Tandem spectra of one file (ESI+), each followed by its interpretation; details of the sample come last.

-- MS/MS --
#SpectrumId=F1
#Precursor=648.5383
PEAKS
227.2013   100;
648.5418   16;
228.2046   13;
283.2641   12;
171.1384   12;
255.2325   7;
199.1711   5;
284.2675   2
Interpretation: Not annotated. Elutes at 524 s.

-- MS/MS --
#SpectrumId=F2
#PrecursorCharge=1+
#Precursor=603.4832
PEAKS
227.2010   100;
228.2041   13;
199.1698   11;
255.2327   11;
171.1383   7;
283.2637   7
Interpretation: The ion is C34H67O8+. Another ion of the same compound would help confirm this. Estimated probability 0.94. Elutes at 524 s.
Assigned peaks: 171.1383 C10H19O2+; 199.1698 C12H23O2+; 227.2010 C14H27O2+; 255.2327 C16H31O2+; 283.2637 C18H35O2+

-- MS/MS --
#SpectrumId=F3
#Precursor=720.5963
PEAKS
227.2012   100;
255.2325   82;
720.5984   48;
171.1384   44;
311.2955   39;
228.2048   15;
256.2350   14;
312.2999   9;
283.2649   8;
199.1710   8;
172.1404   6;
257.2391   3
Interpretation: Unknown. Elutes at 548 s.

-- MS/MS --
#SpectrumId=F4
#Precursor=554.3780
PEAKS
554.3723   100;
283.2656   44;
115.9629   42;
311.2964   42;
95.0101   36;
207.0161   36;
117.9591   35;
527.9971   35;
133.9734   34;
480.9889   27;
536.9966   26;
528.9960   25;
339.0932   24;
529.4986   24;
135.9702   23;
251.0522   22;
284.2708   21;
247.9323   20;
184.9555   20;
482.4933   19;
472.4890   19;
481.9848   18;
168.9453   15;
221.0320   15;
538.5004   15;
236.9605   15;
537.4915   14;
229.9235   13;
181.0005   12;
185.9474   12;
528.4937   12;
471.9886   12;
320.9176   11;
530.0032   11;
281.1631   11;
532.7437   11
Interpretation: No confident match or formula. Elutes at 607 s.

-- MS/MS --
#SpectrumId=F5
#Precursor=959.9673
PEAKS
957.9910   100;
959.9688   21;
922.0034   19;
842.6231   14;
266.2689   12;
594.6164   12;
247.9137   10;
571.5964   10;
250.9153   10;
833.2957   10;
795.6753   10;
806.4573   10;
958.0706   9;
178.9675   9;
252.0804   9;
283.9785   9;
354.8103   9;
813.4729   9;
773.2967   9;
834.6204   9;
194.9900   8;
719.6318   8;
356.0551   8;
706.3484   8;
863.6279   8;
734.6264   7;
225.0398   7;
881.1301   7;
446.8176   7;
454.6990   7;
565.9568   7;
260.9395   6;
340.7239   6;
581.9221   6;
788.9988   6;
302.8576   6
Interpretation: Unknown. Elutes at 625 s.

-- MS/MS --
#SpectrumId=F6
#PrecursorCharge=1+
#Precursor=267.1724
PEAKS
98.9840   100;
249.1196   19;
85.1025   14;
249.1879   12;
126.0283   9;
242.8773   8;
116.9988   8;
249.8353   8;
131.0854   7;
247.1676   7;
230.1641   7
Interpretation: C12H28O4P+; most likely C12H27O4P as [M+H]+. No structure assigned. Class: Organic phosphoric acids and derivatives. Estimated probability 0.95. Elutes at 707 s.
Assigned peaks: 98.9840 H4O4P+ (C12H24 lost); 131.0854 C10H11+ (C2H17O4P lost)
Possible structures for C12H27O4P [M+H]+ (probability): Tributyl phosphate, CCCCOP(=O)(OCCCC)OCCCC: 0.34; Triisobutyl phosphate, CC(C)COP(=O)(OCC(C)C)OCC(C)C: 0.04; something else: 0.62

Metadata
Acquired on: maXis
Study design: Fecal swab extracts from citizen-science participants were profiled by untargeted LC-MS/MS. The design compares people who reported no antibiotic use in the past year with those who used antibiotics recently.
Sample metadata: method: RP C18 LC-MS/MS positive, maXis qTOF; run type: blank
Dataset: AMG 500 antibiotics 09222016
Accession: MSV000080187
